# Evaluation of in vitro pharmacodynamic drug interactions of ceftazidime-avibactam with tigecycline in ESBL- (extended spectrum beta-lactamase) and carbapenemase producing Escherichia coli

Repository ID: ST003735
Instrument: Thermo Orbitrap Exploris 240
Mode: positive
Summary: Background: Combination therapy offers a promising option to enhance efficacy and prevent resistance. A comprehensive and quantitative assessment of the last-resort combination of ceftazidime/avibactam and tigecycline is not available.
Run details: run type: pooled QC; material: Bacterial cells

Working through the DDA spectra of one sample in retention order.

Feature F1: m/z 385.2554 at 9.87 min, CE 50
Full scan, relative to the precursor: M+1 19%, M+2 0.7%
mass=60.056;height=9  mass=70.065;height=100(C4H8N+)  mass=72.081;height=2  mass=86.096;height=16(C5H12N+)  mass=112.087;height=3  mass=115.087;height=2  mass=116.071;height=7(C5H10NO2+)  mass=130.098;height=3  mass=156.112;height=3  mass=158.092;height=5(C6H12N3O2+)  mass=175.119;height=29(C6H15N4O2+)  mass=183.149;height=18(C10H19N2O+)  mass=211.144;height=5(C11H19N2O2+ (loss of C6H14N4O2))  mass=271.177;height=6(C12H23N4O3+ (loss of C5H10N2O))  mass=367.246;height=2  mass=368.229;height=5(C17H30N5O4+ (loss of NH3))  mass=385.256;height=25(precursor)
Assignment: C17H33N6O4+; most likely C17H32N6O4 as [M+H]+. No structure assigned. Class: Polypeptides.
Candidates for C17H32N6O4 [M+H]+, with the chance of each: prolylisoleucylarginine, CCC(C)C(NC(=O)C1CCCN1)C(=O)NC(CCCN=C(N)N)C(=O)O (0.34); Pro-Leu-Arg, CC(C)CC(NC(=O)C1CCCN1)C(=O)NC(CCCN=C(N)N)C(=O)O (0.05); none of these (0.61)

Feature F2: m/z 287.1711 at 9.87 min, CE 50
mass=60.056;height=6  mass=70.065;height=100(C4H8N+)  mass=71.068;height=20  mass=83.060;height=7(C4H7N2+)  mass=84.044;height=40(C4H6NO+)  mass=84.081;height=14(C5H10N+)  mass=85.048;height=16  mass=93.045;height=5(C5H5N2+ (loss of C7H18N2O4))  mass=110.071;height=55(C5H8N3+ (loss of C7H15NO4))  mass=112.087;height=8(C5H10N3+ (loss of C7H13NO4))  mass=113.071;height=7(C5H9N2O+ (loss of C7H14N2O3))  mass=115.087;height=6(C5H11N2O+ (loss of C7H12N2O3))  mass=116.071;height=18(C5H10NO2+ (loss of C7H13N3O2))  mass=117.074;height=13  mass=129.102;height=7(C6H13N2O+ (loss of C6H10N2O3))  mass=147.113;height=5(C6H15N2O2+ (loss of C6H8N2O2))  mass=154.061;height=5(C6H8N3O2+ (loss of C6H15NO2))  mass=155.065;height=5  mass=228.106;height=11  mass=244.165;height=10(C11H22N3O3+ (loss of HNCO))  mass=253.101;height=5  mass=270.128;height=5
Assignment: C12H23N4O4+; most likely C12H22N4O4 as [M+H]+. No structure assigned.

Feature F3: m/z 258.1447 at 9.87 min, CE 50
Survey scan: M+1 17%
mass=56.049;height=6(C3H6N+)  mass=60.081;height=12(C3H10N+ (loss of C8H10N2O4))  mass=67.054;height=5(C5H7+ (loss of C6H13N3O4))  mass=70.065;height=5(C4H8N+ (loss of C7H12N2O4))  mass=84.044;height=53(C4H6NO+ (loss of C7H14N2O3))  mass=84.081;height=94(C5H10N+ (loss of C6H10N2O4))  mass=86.096;height=32(C5H12N+ (loss of C6H8N2O4))  mass=98.097;height=6(C6H12N+ (loss of C5H8N2O4))  mass=98.984;height=9  mass=99.100;height=5  mass=104.107;height=100(C5H14NO+ (loss of C6H6N2O3))  mass=112.076;height=15(C6H10NO+ (loss of C5H10N2O3))  mass=125.000;height=36  mass=129.102;height=16(C6H13N2O+ (loss of C5H7NO3))  mass=139.050;height=13(C6H7N2O2+ (loss of C5H13NO2))  mass=150.092;height=5(C9H12NO+ (loss of C2H8N2O3))  mass=167.046;height=5  mass=184.073;height=15(C9H12O4+•)  mass=195.113;height=22(C10H15N2O2+ (loss of CH5NO2))  mass=223.107;height=20(C11H15N2O3+ (loss of H2O + NH3))  mass=241.118;height=24(C11H17N2O4+ (loss of NH3))  mass=258.145;height=11(precursor)
Assignment: Ion formula probably C11H20N3O4+. Class: Carboxylic acids and derivatives.
